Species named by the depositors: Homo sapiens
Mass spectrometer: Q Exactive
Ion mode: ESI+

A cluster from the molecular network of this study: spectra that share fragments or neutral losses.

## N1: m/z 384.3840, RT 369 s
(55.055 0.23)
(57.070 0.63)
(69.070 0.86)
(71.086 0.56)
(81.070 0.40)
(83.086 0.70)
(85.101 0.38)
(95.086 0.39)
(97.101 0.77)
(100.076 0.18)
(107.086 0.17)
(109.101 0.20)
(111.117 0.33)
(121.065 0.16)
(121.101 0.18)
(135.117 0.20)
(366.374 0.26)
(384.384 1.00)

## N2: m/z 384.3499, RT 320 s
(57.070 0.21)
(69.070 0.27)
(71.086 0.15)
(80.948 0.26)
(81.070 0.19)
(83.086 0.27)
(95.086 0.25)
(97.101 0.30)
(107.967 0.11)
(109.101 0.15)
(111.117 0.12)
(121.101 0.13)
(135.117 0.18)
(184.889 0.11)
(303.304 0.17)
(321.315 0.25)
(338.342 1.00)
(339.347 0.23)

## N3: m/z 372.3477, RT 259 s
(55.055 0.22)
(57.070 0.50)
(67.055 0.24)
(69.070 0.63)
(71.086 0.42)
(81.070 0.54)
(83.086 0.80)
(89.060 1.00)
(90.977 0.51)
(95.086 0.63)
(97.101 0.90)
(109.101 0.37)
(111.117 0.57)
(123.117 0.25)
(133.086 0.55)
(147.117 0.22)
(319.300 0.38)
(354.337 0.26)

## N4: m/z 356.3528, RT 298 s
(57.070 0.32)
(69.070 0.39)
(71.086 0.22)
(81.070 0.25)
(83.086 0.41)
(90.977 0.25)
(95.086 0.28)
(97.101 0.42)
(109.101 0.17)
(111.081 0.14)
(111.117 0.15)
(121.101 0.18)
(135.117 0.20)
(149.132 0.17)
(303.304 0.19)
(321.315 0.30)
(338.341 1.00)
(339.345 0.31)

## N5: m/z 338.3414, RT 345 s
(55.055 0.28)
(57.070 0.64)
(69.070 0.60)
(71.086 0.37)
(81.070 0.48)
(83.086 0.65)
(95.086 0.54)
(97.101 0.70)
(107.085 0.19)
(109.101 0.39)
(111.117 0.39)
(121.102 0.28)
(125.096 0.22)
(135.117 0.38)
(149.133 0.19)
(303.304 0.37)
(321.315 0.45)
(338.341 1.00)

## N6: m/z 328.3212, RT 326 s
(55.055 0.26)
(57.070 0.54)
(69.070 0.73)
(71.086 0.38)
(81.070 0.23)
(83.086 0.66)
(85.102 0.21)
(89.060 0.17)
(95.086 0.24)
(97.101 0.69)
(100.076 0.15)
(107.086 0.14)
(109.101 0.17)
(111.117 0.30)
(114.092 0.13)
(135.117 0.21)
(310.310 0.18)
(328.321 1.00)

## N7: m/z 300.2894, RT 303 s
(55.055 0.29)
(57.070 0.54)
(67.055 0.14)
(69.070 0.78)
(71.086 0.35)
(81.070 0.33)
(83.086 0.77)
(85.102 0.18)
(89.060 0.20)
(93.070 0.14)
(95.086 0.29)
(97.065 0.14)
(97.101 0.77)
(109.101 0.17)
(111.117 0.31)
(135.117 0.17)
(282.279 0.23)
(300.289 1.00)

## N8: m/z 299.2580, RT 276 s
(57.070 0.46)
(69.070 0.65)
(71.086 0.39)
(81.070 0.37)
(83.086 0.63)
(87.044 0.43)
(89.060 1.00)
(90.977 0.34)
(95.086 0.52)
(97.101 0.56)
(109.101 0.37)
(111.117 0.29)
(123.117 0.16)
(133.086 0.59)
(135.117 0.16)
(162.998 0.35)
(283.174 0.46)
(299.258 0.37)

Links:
N1 vs N5: delta m/z 46.043, +C2H6O
N1 vs N7: delta m/z 84.095, +C6H12
N1 vs N6: delta m/z 56.063, +C4H8
N1 vs N4: delta m/z 28.031, +C2H4
N3 vs N7: delta m/z 72.058, +C4H8O
N2 vs N4: delta m/z 27.997, +CO
N3 vs N8: delta m/z 73.090, +C4H11N

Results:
N5: Fragment formulas: 97.101 C7H13+, 83.086 C6H11+. FA 22:1 amide, C22H43NO, [M+H]+ (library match). Belongs to fatty acid amide.
N1: The ion is C24H50NO2+. Likely class: Fatty Acyls.
N7: The ion is C18H38NO2+. Likely class: Fatty Acyls.
N6: The ion is C20H42NO2+. Likely class: Fatty Acyls.
N4: Ion C22H46NO2+, likely [M+H]+ of C22H45NO2; structure open. Likely class: Fatty Acyls.
N3: Main product ions: 97.101 C7H13+, 95.086 C7H11+, 83.086 C6H11+, 69.070 C5H9+. The ion is C22H46NO3+.
N2: Ion C23H46NO3+, likely [M+H]+ of C23H45NO3; structure open.
N8: Ion C18H35O3+, likely [M+H]+ of C18H34O3; structure open.
